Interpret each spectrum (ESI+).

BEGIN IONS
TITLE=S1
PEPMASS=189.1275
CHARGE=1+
55.0547 3
91.0543 17 C7H7+
105.0700 35 C8H9+
107.0854 3
115.0543 3
117.0700 9 C9H9+
119.0857 34 C9H11+
128.0623 9
129.0699 7 C10H9+
130.0781 16 C10H10+•
131.0861 17 C10H11+
133.1014 31 C10H13+
141.0701 3
143.0856 16 C11H11+
145.1013 100 C11H13+
147.0803 13 C10H11O+
147.1169 48 C11H15+
156.0937 11 C12H12+•
159.1172 3
161.0964 3
161.1325 12 C12H17+
171.1171 25 C13H15+
189.1276 98 precursor
END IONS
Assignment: Composition C13H17O+; not identified further. It comes off at 1064 s.

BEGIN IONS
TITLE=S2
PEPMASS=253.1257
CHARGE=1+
71.9378 1
91.0543 6 C7H7+
105.0169 2
105.0701 26 C8H9+
107.0856 3 C8H11+
119.0857 11 C9H11+
131.0849 2 C10H11+
133.1014 23 C10H13+
141.0911 2 C8H13O2+
145.1012 4 C11H13+
159.1168 2 C12H15+
161.1324 8 C12H17+
163.1111 2 C11H15O+
171.8223 2
189.1634 3 C14H21+
191.1432 2 C13H19O+
225.0942 6 C12H17O2S+
253.1256 100 precursor
END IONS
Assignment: Composition C14H21O2S+; not identified further. It comes off at 1066 s.

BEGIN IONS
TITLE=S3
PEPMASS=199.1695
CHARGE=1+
55.0547 16 C4H7+
57.0704 12 C4H9+
69.0701 100 C5H9+
74.0966 19
83.0858 3
111.1171 90 C8H15+
158.1546 11
199.1669 3
END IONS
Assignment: Composition C12H23O2+; not identified further. It comes off at 1073 s.

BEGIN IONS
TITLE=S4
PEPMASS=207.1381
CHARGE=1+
91.0545 18 C7H7+
93.0701 23 C7H9+
105.0699 11 C8H9+
115.9643 31
116.9721 13
117.0700 6 C9H9+
119.0858 74 C9H11+
121.1011 30 C9H13+
129.0702 15 C10H9+
133.9746 14
142.0779 14 C11H10+•
147.0803 12 C10H11O+
147.1169 26 C11H15+
156.9910 3
157.1015 11 C12H13+
161.0966 13 C11H13O+
163.1481 4
165.9908 4
175.1121 100 C12H15O+
184.0022 5
207.1386 74 precursor
END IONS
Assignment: Composition C13H19O2+; not identified further. It comes off at 1074 s.

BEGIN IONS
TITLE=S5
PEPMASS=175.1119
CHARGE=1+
91.0544 15 C7H7+
105.0701 16 C8H9+
117.0697 14 C9H9+
119.0858 100 C9H11+
131.0857 10 C10H11+
133.1014 42 C10H13+
145.1015 4
147.1171 78 C11H15+
175.1128 15 precursor
END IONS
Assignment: Composition C12H15O+; not identified further. It comes off at 1075 s.

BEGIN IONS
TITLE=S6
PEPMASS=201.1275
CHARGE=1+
55.0547 1
67.0545 3 C5H7+
69.9312 1
91.0543 14 C7H7+
105.0701 11 C8H9+
115.0546 6 C9H7+
117.0701 15 C9H9+
119.0858 3 C9H11+
128.0621 9 C10H8+•
128.1436 7
129.0702 16 C10H9+
130.0777 3
131.0858 38 C10H11+
132.0937 3
133.1015 2 C10H13+
141.0702 7 C11H9+
142.0782 15 C11H10+•
143.0858 25 C11H11+
144.0936 3
145.1015 23 C11H13+
153.0702 18 C12H9+
154.0781 3
155.0858 40 C12H11+
156.0935 2
157.1013 9 C12H13+
159.0805 7 C11H11O+
159.1167 3 C12H15+
167.0861 6 C13H11+
168.0936 33 C13H12+•
170.1096 3
171.0807 2 C12H11O+
171.1172 13 C13H15+
172.0886 5 C12H12O+•
173.1324 18 C13H17+
183.1173 21 C14H15+
201.1277 100 precursor
END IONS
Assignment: Composition C14H17O+; not identified further. It comes off at 1076 s.

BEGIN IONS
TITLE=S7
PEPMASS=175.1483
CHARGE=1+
91.0543 14 C7H7+
105.0700 17 C8H9+
117.0702 6 C9H9+
119.0858 100 C9H11+
131.0858 13 C10H11+
133.1013 58 C10H13+
145.1012 7 C11H13+
147.1170 86 C11H15+
175.1484 93 precursor
END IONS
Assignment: Composition C13H19+; not identified further. It comes off at 1077 s.

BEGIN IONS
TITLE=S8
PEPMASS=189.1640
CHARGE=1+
69.9225 4
70.9331 4
91.0545 3 C7H7+
105.0701 7 C8H9+
119.0855 18 C9H11+
131.0857 5 C10H11+
133.1016 31 C10H13+
145.1010 6 C11H13+
159.1171 9 C12H15+
161.1329 34 C12H17+
189.1640 100 precursor
END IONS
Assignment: Composition C14H21+; not identified further. It comes off at 1077 s.

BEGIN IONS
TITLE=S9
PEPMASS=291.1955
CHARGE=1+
57.0703 4 C4H9+
203.1070 4 C13H15O2+
217.1229 2
219.1384 2
233.1539 32 C15H21O2+
249.1851 74 C16H25O2+
291.1960 100 precursor
END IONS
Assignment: Composition C18H27O3+; not identified further. It comes off at 1084 s.

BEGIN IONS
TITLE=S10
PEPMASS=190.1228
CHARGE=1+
119.0732 16 C8H9N+•
120.0810 20 C8H10N+
143.0733 19 C10H9N+•
144.0812 10 C10H10N+
148.1123 100 C10H14N+
172.1123 33 C12H14N+
190.1230 67 precursor
END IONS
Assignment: C12H16NO+; most likely C12H15NO as [M+H]+. No structure assigned. It comes off at 1089 s.

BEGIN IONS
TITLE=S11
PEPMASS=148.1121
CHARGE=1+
103.0542 2 C8H7+
118.0655 2 C8H8N+
119.0732 40 C8H9N+•
120.0810 39 C8H10N+
133.0889 2
148.1123 100 precursor
END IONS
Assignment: Composition C10H14N+; not identified further. It comes off at 1090 s.

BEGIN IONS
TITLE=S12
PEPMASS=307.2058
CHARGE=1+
57.9973 1
91.0545 11 C7H7+
93.0703 1 C7H9+
105.0702 18 C8H9+
117.0700 3 C9H9+
119.0858 12 C9H11+
128.0623 3 C10H8+•
129.0700 6 C10H9+
131.0859 8 C10H11+
132.9935 1
142.0784 2
143.0854 6 C11H11+
144.0938 2 C11H12+•
157.1017 2 C12H13+
159.0809 3 C11H11O+
159.1173 14 C12H15+
161.0963 3 C11H13O+
161.1321 2 C12H17+
196.1052 1
205.1017 3 C16H13+
218.1091 1
219.1174 14 C17H15+
220.1233 2
221.1339 2
233.1332 3 C18H17+
234.1405 6 C18H18+•
247.1469 2
249.1633 7 C19H21+
263.1792 12 C20H23+
277.1968 2
279.1751 2 C20H23O+
307.2059 100 precursor
END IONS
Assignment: Composition C22H27O+; not identified further. It comes off at 1091 s.

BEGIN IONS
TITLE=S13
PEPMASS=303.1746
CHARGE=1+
50.9781 4
88.0011 4
116.0075 4
161.8030 4
229.1012 17 C18H13+
230.1083 6
244.1249 21 C19H16+•
259.1487 7 C20H19+
285.1650 4 C22H21+
303.1744 100 precursor
END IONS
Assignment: Composition C22H23O+; not identified further. It comes off at 1091 s.

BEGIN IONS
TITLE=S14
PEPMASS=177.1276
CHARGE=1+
105.0701 8 C8H9+
117.0700 6 C9H9+
119.0857 8 C9H11+
133.1014 34 C10H13+
134.1089 6
144.9995 4
149.1327 100 C11H17+
177.1280 32 precursor
END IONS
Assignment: Composition C12H17O+; not identified further. Class: Benzene and substituted derivatives. It comes off at 1092 s.

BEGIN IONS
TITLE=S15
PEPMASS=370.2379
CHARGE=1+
55.0183 7 C3H3O+
55.0547 7 C4H7+
69.0703 9 C5H9+
79.0542 5 C6H7+
84.0445 11
102.0551 5
130.0504 26
204.0934 10
205.1015 19
217.0999 8
218.1086 24
219.1167 34
230.1088 8
231.1179 38
232.1252 25
233.1333 28
244.1249 8
245.1322 8
247.1482 22
259.1488 18 C20H19+
273.1637 11 C21H21+
275.1432 9 C20H19O+
277.1592 100 C20H21O+
291.1743 8 C21H23O+
303.1749 95 C22H23O+
321.1858 71 C22H25O2+
END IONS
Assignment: Composition C23H32NO3+; not identified further. It comes off at 1094 s.

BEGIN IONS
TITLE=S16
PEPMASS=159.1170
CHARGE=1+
76.9335 6
91.0543 22 C7H7+
105.0703 25 C8H9+
115.0545 6 C9H7+
117.0703 20 C9H9+
117.9601 5
119.0857 34 C9H11+
129.0701 82 C10H9+
130.0780 10 C10H10+•
131.0859 55 C10H11+
142.0780 8
144.0937 71 C11H12+•
159.1171 100 precursor
END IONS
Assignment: Composition C12H15+; not identified further. It comes off at 1097 s.

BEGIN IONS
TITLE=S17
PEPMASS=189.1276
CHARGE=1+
80.0411 5
91.0542 7 C7H7+
105.0703 55 C8H9+
119.0859 58 C9H11+
131.0853 7 C10H11+
133.1016 100 C10H13+
136.0298 7
143.0862 10 C11H11+
145.1012 8 C11H13+
147.0809 10 C10H11O+
147.1171 80 C11H15+
161.0958 9 C11H13O+
161.1325 27 C12H17+
171.1178 6 C13H15+
189.1278 52 precursor
END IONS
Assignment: Composition C13H17O+; not identified further. It comes off at 1098 s.

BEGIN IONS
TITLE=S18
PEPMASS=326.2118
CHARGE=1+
86.0607 6 C4H8NO+
93.8774 6
105.0701 24 C8H9+
119.0859 32 C9H11+
131.0858 100 C10H11+
143.0859 14 C11H11+
161.0964 63 C11H13O+
263.2174 7
309.1868 6
326.2126 41 precursor
END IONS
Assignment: Composition C21H28NO2+; not identified further. It comes off at 1101 s.

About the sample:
Sample origin: Camellia sinensis
Instrument: Thermo Q-Exactive Focus
Study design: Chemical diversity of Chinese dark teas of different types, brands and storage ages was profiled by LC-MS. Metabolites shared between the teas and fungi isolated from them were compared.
Material: dark tea leaves
Data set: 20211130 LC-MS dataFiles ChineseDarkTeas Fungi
Keywords: Chinese dark teas, fungi
Accession: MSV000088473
